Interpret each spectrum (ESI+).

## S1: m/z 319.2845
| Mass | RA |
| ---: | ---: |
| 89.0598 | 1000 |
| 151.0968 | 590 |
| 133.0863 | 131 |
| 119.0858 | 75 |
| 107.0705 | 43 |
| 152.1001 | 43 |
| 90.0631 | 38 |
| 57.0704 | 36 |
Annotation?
Neutral formula C18H38O4 ([M+H]+); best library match Triethylene Glycol Monododecyl Ether, SMILES CCCCCCCCCCCCOCCOCCOCCO. Chain isomers are possible. tR 6.0 min.
Peak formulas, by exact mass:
57.0704 C4H9+
107.0705 C4H11O3+
151.0968 C6H15O4+

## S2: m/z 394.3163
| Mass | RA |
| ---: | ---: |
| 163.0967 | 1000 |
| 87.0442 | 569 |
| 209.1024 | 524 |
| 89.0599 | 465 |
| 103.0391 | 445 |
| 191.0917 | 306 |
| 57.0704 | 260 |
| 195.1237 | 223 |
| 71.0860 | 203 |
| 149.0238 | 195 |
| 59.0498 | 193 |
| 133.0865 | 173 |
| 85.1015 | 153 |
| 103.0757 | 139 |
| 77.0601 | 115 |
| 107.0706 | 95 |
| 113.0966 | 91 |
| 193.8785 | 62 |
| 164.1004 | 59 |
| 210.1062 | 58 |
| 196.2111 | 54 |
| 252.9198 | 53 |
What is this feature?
C20H44NO6+; most likely C20H40O6 as [M+NH4]+. No structure assigned. tR 6.0 min.
Ranked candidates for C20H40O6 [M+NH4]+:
CCCCCCCCCCCCOC(=O)COCCOCCOCCO (in silico) 0.10
2-[2-[2-(2-dodecoxyethoxy)ethoxy]ethoxy]acetic acid, CCCCCCCCCCCCOCCOCCOCCOCC(=O)O 0.04
other 0.86
Peak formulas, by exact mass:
57.0704 C4H9+
59.0498 C3H7O+
71.0860 C5H11+
77.0601 C3H9O2+
85.1015 C6H13+
87.0442 C4H7O2+
89.0599 C4H9O2+
103.0391 C4H7O3+
103.0757 C5H11O2+
107.0706 C4H11O3+
113.0966 C7H13O+
133.0865 C6H13O3+
163.0967 C7H15O4+
191.0917 C8H15O5+
195.1237 C8H19O5+
209.1024 C8H17O6+

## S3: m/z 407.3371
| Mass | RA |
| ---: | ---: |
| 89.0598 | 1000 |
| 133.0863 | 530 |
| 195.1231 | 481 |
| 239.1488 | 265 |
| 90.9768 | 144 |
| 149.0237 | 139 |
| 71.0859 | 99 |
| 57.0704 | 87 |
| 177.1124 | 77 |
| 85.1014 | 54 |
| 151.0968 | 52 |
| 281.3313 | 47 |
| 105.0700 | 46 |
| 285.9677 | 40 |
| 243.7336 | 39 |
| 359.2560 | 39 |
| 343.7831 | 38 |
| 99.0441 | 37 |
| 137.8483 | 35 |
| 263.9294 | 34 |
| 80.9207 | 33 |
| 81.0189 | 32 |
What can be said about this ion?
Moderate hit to Laureth-5, CCCCCCCCCCCCOCCOCCOCCOCCOCCO; C22H46O6 as [M+H]+. The formula is firmer than the structure. The spectrum does not place double bonds or branches. Class: Organooxygen compounds. tR 6.0 min.
Peak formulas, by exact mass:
57.0704 C4H9+
71.0859 C5H11+
85.1014 C6H13+
151.0968 C6H15O4+
195.1231 C8H19O5+
239.1488 C10H23O6+

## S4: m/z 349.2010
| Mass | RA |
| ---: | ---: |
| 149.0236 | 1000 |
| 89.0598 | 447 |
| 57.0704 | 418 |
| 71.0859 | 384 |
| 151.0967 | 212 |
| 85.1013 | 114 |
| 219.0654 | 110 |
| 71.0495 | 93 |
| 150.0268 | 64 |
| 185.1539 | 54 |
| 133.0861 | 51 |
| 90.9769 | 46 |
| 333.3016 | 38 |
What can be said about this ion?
C20H29O5+; most likely C20H28O5 as [M+H]+. No structure assigned. Class: Benzene and substituted derivatives. tR 6.1 min.
Peak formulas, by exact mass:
57.0704 C4H9+
71.0495 C4H7O+
71.0859 C5H11+
85.1013 C6H13+
149.0236 C8H5O3+
151.0967 C6H15O4+
185.1539 C11H21O2+
219.0654 C12H11O4+

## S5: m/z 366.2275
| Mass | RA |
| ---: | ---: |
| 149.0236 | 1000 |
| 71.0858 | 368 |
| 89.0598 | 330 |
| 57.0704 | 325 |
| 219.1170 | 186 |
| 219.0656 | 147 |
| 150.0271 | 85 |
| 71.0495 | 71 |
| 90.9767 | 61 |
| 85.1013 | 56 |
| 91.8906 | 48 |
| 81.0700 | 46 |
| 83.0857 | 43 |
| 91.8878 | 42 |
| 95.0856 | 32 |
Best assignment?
C20H32NO5+; most likely C20H28O5 as [M+NH4]+. No structure assigned. Class: Benzene and substituted derivatives. tR 6.1 min.
Peak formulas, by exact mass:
57.0704 C4H9+
71.0495 C4H7O+
71.0858 C5H11+
81.0700 C6H9+
83.0857 C6H11+
85.1013 C6H13+
149.0236 C8H5O3+
219.1170 C17H15+

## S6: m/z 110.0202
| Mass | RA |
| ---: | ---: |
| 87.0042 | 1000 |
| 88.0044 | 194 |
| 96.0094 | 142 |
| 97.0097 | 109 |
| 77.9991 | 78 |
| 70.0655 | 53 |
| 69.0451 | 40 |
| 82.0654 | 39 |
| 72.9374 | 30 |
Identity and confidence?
No annotation. tR 6.1 min.

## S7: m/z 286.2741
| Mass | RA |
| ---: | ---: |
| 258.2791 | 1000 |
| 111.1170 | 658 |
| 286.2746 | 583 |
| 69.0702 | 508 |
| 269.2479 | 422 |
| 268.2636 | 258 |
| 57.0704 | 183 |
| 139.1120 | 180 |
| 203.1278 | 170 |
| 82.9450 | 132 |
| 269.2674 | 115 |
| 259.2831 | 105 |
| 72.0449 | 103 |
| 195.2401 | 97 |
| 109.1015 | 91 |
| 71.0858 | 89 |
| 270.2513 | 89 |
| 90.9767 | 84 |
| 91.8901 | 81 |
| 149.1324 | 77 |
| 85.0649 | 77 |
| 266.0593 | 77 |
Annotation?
C17H36NO2+; most likely C17H35NO2 as [M+H]+. No structure assigned. tR 6.1 min.
Peak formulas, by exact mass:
57.0704 C4H9+
69.0702 C5H9+
71.0858 C5H11+
72.0449 C3H6NO+
85.0649 C5H9O+
109.1015 C8H13+
111.1170 C8H15+
139.1120 C9H15O+
149.1324 C11H17+
258.2791 C16H36NO+ (loss of CO)
268.2636 C17H34NO+ (loss of H2O)
269.2479 C17H33O2+ (loss of NH3)
286.2746 C17H36NO2+ precursor

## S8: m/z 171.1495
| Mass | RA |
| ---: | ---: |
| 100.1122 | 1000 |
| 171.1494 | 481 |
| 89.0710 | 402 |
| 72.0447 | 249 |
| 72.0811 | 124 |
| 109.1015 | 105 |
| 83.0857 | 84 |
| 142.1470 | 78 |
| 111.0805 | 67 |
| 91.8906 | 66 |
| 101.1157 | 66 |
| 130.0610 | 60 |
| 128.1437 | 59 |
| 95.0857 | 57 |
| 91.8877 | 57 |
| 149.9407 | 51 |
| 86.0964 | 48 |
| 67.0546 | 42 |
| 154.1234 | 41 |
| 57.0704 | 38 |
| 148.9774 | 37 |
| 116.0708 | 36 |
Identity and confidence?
C9H19N2O+; most likely C9H18N2O as [M+H]+. No structure assigned. tR 6.1 min.
Ranked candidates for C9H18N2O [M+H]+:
3-amino-N-cyclohexylpropanamide, NCCC(=O)NC1CCCCC1 0.04
1-Cyclohexyl-3-ethylurea, CCNC(=O)NC1CCCCC1 0.04
2-amino-N-cyclohexylpropanamide, CC(N)C(=O)NC1CCCCC1 0.03
other 0.89
Peak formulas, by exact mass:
67.0546 C5H7+
72.0447 C3H6NO+ (loss of C6H13N)
72.0811 C4H10N+ (loss of C5H9NO)
83.0857 C6H11+ (loss of C3H8N2O)
86.0964 C5H12N+ (loss of C4H7NO)
89.0710 C3H9N2O+ (loss of C6H10)
95.0857 C7H11+ (loss of C2H8N2O)
100.1122 C6H14N+ (loss of C3H5NO)
109.1015 C8H13+ (loss of CH6N2O)
111.0805 C7H11O+ (loss of C2H8N2)
128.1437 C8H18N+ (loss of HNCO)
154.1234 C9H16NO+ (loss of NH3)
171.1494 C9H19N2O+ precursor

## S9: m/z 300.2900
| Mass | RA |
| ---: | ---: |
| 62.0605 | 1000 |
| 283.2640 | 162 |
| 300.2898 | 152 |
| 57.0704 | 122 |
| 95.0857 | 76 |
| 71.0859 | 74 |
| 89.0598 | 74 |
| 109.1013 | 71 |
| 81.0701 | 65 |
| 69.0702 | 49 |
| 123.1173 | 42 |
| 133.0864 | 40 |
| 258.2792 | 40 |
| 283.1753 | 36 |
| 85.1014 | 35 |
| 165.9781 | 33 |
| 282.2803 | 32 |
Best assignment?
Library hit: Palmitoylethanolamide; C18H37NO2; [M+H]+; CCCCCCCCCCCCCCCC(=O)NCCO. Chain isomers are possible. Belongs to Organic acids and derivatives > Carboximidic acids and derivatives. tR 6.2 min.
Peak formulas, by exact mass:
57.0704 C4H9+
62.0605 C2H8NO+
69.0702 C5H9+
71.0859 C5H11+
81.0701 C6H9+
85.1014 C6H13+
95.0857 C7H11+
109.1013 C8H13+
123.1173 C9H15+
282.2803 C18H36NO+ (loss of H2O)
283.2640 C18H35O2+ (loss of NH3)
300.2898 C18H38NO2+ precursor

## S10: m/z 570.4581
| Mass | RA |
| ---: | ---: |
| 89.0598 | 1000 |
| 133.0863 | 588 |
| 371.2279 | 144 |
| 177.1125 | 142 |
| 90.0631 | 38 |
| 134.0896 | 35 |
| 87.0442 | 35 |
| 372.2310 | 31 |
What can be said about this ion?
C29H64NO9+; most likely C29H60O9 as [M+NH4]+. No structure assigned. Class: Organooxygen compounds. tR 6.2 min.
Ranked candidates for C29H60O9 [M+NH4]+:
CCCCCCCCCCCC(C)OCCOCCOCCOCCOCCOCCOCCOCCO 0.26
CCCCCCCCCCCCCOCCOCCOCCOCCOCCOCCOCCOCCO 0.14
CCCCCCCCCCC(CC)OCCOCCOCCOCCOCCOCCOCCOCCO (in silico) 0.04
CCCCCCC(CCCCCC)OCCOCCOCCOCCOCCOCCOCCOCCO (in silico) 0.03
other 0.53
Peak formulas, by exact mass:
89.0598 C4H9O2+
133.0863 C6H13O3+
177.1125 C8H17O4+
371.2279 C16H35O9+

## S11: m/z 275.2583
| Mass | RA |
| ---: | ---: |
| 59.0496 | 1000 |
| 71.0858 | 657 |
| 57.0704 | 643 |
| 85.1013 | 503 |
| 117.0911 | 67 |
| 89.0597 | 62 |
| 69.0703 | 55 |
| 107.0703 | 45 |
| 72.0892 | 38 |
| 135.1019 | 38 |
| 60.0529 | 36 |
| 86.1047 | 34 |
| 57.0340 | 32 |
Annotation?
Composition C16H35O3+; not identified further. tR 6.2 min.
Peak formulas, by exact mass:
57.0704 C4H9+
59.0496 C3H7O+
69.0703 C5H9+
71.0858 C5H11+
85.1013 C6H13+
107.0703 C4H11O3+
117.0911 C6H13O2+

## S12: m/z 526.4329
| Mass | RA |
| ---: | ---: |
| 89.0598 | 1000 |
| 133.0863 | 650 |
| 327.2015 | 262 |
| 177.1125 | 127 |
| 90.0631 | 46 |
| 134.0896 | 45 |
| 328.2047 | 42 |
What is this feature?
C27H60NO8+; most likely C27H56O8 as [M+NH4]+. No structure assigned. Class: Organooxygen compounds. tR 6.2 min.
Ranked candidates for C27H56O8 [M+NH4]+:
CCCCCCCCCCCCCOCCOCCOCCOCCOCCOCCOCCO 0.19
CCCCCCCCCCCC(C)OCCOCCOCCOCCOCCOCCOCCO (in silico) 0.10
other 0.71
Peak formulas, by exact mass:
327.2015 C14H31O8+

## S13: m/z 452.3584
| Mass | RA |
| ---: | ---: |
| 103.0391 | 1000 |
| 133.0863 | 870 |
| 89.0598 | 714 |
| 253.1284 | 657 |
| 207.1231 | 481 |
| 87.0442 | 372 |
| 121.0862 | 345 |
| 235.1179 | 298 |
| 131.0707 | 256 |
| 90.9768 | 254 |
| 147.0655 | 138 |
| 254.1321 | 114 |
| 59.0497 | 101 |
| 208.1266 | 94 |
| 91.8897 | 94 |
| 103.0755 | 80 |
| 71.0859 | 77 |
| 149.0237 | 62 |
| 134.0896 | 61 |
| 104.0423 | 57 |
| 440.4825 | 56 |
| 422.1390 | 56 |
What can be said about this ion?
C23H50NO7+; most likely C23H46O7 as [M+NH4]+. No structure assigned. Class: Carboxylic acids and derivatives. tR 6.3 min.
Peak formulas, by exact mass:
59.0497 C3H7O+
71.0859 C5H11+
87.0442 C4H7O2+
89.0598 C4H9O2+
103.0391 C4H7O3+
103.0755 C5H11O2+
121.0862 C5H13O3+
131.0707 C6H11O3+
133.0863 C6H13O3+
147.0655 C6H11O4+
207.1231 C9H19O5+
235.1179 C10H19O6+
253.1284 C10H21O7+

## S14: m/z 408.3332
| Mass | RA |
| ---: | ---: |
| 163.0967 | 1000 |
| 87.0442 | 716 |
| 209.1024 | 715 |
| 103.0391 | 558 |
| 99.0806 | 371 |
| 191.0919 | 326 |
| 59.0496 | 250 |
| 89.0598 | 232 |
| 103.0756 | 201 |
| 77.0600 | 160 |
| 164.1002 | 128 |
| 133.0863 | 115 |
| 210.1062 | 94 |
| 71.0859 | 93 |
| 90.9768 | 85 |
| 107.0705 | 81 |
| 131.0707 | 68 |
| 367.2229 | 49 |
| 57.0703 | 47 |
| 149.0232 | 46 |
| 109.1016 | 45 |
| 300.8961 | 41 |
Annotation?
C21H46NO6+; most likely C21H42O6 as [M+NH4]+. No structure assigned. tR 6.3 min.
Ranked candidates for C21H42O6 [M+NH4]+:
2-[2-[2-(2-tridecoxyethoxy)ethoxy]ethoxy]acetic acid, CCCCCCCCCCCCCOCCOCCOCCOCC(=O)O 0.30
other 0.70
Peak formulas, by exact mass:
57.0703 C4H9+
59.0496 C3H7O+
71.0859 C5H11+
77.0600 C3H9O2+
87.0442 C4H7O2+
99.0806 C6H11O+
103.0391 C4H7O3+
103.0756 C5H11O2+
107.0705 C4H11O3+
109.1016 C8H13+
131.0707 C6H11O3+
163.0967 C7H15O4+
191.0919 C8H15O5+
209.1024 C8H17O6+

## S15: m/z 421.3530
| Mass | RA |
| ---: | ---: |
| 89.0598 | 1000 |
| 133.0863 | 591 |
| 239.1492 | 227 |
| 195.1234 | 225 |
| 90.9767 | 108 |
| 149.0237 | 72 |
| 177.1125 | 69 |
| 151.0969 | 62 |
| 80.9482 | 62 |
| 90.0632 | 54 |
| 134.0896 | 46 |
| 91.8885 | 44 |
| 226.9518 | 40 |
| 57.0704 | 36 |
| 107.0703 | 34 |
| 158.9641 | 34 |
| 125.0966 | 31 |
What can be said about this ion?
C23H49O6+; most likely C23H48O6 as [M+H]+. No structure assigned. Class: Organooxygen compounds. tR 6.3 min.
Ranked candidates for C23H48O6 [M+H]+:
2-[2-[2-[2-(2-tridecoxyethoxy)ethoxy]ethoxy]ethoxy]ethanol, CCCCCCCCCCCCCOCCOCCOCCOCCOCCO 0.48
other 0.52
Peak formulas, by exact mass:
151.0969 C6H15O4+
195.1234 C8H19O5+
239.1492 C10H23O6+

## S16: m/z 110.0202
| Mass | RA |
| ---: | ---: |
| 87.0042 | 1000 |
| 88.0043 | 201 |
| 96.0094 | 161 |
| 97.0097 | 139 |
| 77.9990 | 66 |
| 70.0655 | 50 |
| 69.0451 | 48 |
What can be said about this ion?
No annotation. tR 6.3 min.

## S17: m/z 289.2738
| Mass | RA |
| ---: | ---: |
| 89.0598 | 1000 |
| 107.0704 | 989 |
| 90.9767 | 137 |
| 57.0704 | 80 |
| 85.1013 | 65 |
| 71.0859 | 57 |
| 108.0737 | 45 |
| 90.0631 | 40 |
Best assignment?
C17H37O3+; most likely C17H36O3 as [M+H]+. No structure assigned. tR 6.3 min.
Ranked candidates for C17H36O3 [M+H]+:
2-(2-tridecoxyethoxy)ethanol, CCCCCCCCCCCCCOCCOCCO 0.41
2-[2-(11-methyldodecoxy)ethoxy]ethanol, CC(C)CCCCCCCCCCOCCOCCO 0.04
other 0.55
Peak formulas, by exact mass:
57.0704 C4H9+
71.0859 C5H11+
85.1013 C6H13+
107.0704 C4H11O3+

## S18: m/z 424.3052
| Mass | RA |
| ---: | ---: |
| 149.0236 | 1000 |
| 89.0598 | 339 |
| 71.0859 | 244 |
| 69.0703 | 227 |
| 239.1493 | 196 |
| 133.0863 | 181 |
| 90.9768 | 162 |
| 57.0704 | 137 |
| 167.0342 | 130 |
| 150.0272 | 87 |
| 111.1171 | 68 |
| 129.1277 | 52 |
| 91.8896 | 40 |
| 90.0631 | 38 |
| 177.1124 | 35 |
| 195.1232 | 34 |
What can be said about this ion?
C24H42NO5+; most likely C24H38O5 as [M+NH4]+. No structure assigned. Class: Benzene and substituted derivatives. tR 6.3 min.
Peak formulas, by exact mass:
57.0704 C4H9+
69.0703 C5H9+
71.0859 C5H11+
111.1171 C8H15+
129.1277 C8H17O+
149.0236 C8H5O3+
167.0342 C8H7O4+

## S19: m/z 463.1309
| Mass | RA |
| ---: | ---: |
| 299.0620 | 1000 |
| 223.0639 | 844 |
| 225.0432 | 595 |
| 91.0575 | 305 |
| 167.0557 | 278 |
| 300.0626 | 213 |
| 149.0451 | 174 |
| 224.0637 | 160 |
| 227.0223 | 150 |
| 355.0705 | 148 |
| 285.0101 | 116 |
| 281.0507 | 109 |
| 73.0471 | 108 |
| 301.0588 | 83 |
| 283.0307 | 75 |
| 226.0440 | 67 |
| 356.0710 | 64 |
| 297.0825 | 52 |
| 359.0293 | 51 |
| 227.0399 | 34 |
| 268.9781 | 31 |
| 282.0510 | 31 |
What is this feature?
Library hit: CC1CN(c2ccc(OC(F)(F)F)cc2)CC(C)N1S(=O)(=O)c1cccc2c1CC(C(=O)O)C2; C23H25F3N2O5S; [M+H-2H2O]+. tR 6.4 min.
Peak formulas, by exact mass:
91.0575 C4H11S+
281.0507 C16H11NO2S+•
297.0825 C20H10FN2+
299.0620 C16H13NO3S+•
355.0705 C19H10F3N2O2+
359.0293 C17H9F2N2O3S+

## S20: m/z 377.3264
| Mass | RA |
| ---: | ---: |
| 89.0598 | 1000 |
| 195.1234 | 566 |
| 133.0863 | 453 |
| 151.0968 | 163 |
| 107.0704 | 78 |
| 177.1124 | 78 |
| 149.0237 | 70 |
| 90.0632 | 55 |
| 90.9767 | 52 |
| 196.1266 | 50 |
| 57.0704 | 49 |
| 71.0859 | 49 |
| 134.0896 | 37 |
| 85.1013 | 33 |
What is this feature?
C21H45O5+; most likely C21H44O5 as [M+H]+. No structure assigned. Class: Organooxygen compounds. tR 6.4 min.
Ranked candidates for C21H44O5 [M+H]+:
2-[2-[2-(2-tridecoxyethoxy)ethoxy]ethoxy]ethanol, CCCCCCCCCCCCCOCCOCCOCCOCCO 0.46
2-[2-[2-[2-(11-methyldodecoxy)ethoxy]ethoxy]ethoxy]ethanol, CC(C)CCCCCCCCCCOCCOCCOCCOCCO 0.03
other 0.51
Peak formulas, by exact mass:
57.0704 C4H9+
71.0859 C5H11+
107.0704 C4H11O3+
151.0968 C6H15O4+
195.1234 C8H19O5+

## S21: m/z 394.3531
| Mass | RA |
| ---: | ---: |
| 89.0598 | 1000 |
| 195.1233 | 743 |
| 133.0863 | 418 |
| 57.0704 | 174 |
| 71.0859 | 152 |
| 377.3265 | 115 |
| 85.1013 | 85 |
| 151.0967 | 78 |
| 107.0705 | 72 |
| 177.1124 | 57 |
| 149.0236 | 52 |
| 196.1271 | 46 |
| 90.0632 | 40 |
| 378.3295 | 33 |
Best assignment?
C21H48NO5+; most likely C21H44O5 as [M+NH4]+. No structure assigned. Class: Organooxygen compounds. tR 6.4 min.
Ranked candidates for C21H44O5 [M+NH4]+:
2-[2-[2-(2-tridecoxyethoxy)ethoxy]ethoxy]ethanol, CCCCCCCCCCCCCOCCOCCOCCOCCO 0.30
2-[2-[2-[2-(11-methyldodecoxy)ethoxy]ethoxy]ethoxy]ethanol, CC(C)CCCCCCCCCCOCCOCCOCCOCCO 0.05
other 0.65
Peak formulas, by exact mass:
57.0704 C4H9+
71.0859 C5H11+
85.1013 C6H13+
107.0705 C4H11O3+
151.0967 C6H15O4+
195.1233 C8H19O5+
377.3265 C21H45O5+ (loss of NH3)

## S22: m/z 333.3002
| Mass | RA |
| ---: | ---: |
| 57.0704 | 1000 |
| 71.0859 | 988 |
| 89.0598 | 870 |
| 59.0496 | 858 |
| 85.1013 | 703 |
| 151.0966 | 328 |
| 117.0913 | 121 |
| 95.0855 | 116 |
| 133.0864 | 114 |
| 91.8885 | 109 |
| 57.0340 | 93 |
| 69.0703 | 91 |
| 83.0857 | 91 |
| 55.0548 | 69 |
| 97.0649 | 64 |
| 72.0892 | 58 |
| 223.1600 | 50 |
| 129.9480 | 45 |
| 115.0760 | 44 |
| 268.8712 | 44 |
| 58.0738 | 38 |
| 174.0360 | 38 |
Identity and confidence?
C19H41O4+; most likely C19H40O4 as [M+H]+. No structure assigned. tR 6.5 min.
Peak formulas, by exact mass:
55.0548 C4H7+
57.0340 C3H5O+
57.0704 C4H9+
59.0496 C3H7O+
69.0703 C5H9+
71.0859 C5H11+
83.0857 C6H11+
85.1013 C6H13+
95.0855 C7H11+
97.0649 C6H9O+
115.0760 C6H11O2+
117.0913 C6H13O2+
151.0966 C6H15O4+

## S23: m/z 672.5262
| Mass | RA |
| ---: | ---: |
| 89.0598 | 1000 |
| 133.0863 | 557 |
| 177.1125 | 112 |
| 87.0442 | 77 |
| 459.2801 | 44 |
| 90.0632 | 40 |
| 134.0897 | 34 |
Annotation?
C34H74NO11+; most likely C34H70O11 as [M+NH4]+. No structure assigned. Class: Organooxygen compounds. tR 6.5 min.
Ranked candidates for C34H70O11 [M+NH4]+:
CCCCCCCCCCCCCCOCCOCCOCCOCCOCCOCCOCCOCCOCCOCCO 0.28
CCCCCCCCCCCCC(C)OCCOCCOCCOCCOCCOCCOCCOCCOCCOCCO (in silico) 0.05
other 0.67
Peak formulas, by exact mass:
87.0442 C4H7O2+
89.0598 C4H9O2+
133.0863 C6H13O3+
177.1125 C8H17O4+
459.2801 C20H43O11+

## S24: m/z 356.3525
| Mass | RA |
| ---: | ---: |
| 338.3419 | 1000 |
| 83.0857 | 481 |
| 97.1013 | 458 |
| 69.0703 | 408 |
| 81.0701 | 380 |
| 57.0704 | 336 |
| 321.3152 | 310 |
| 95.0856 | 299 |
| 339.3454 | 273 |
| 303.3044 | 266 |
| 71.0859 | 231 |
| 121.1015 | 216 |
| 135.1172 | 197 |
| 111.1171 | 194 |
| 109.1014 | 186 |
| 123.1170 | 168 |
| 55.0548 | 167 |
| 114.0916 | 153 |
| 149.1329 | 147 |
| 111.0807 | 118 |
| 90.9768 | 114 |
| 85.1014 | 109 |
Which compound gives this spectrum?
C22H46NO2+; most likely C22H45NO2 as [M+H]+. No structure assigned. Class: Fatty Acyls. tR 6.5 min.
Peak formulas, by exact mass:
55.0548 C4H7+
57.0704 C4H9+
69.0703 C5H9+
71.0859 C5H11+
81.0701 C6H9+
83.0857 C6H11+
85.1014 C6H13+
95.0856 C7H11+
97.1013 C7H13+
109.1014 C8H13+
111.0807 C7H11O+
111.1171 C8H15+
114.0916 C6H12NO+
121.1015 C9H13+
123.1170 C9H15+
135.1172 C10H15+
149.1329 C11H17+
303.3044 C22H39+ (loss of 2 H2O + NH3)
321.3152 C22H41O+ (loss of H2O + NH3)
338.3419 C22H44NO+ (loss of H2O)

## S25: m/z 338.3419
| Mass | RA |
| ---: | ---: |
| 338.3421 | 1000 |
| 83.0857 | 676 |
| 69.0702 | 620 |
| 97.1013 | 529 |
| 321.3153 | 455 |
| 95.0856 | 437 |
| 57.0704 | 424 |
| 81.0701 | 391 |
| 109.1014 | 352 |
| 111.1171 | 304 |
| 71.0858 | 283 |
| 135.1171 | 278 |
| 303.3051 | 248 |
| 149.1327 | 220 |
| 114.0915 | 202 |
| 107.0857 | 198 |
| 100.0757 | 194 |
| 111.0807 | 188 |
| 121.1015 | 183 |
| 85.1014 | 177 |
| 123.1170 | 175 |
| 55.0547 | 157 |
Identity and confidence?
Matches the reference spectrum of FA 22:1 amide: C22H43NO, ion [M+H]+. Class: fatty acid amide. Co-elutes with S24, which gives this ion as a fragment: possibly formed in the source. tR 6.5 min.
Peak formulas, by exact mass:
55.0547 C4H7+
57.0704 C4H9+
69.0702 C5H9+
71.0858 C5H11+
81.0701 C6H9+
83.0857 C6H11+
85.1014 C6H13+
95.0856 C7H11+
97.1013 C7H13+
100.0757 C5H10NO+
107.0857 C8H11+
109.1014 C8H13+
111.0807 C7H11O+
111.1171 C8H15+
114.0915 C6H12NO+
121.1015 C9H13+
123.1170 C9H15+
135.1171 C10H15+
149.1327 C11H17+
303.3051 C22H39+ (loss of H2O + NH3)
321.3153 C22H41O+ (loss of NH3)
338.3421 C22H44NO+ precursor

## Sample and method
Mass spectrometer: Q Exactive
Study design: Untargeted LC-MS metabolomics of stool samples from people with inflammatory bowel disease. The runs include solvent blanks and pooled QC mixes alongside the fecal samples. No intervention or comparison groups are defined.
Run details: run type: blank
Project: IBD Stool Samples Metabolomics
MassIVE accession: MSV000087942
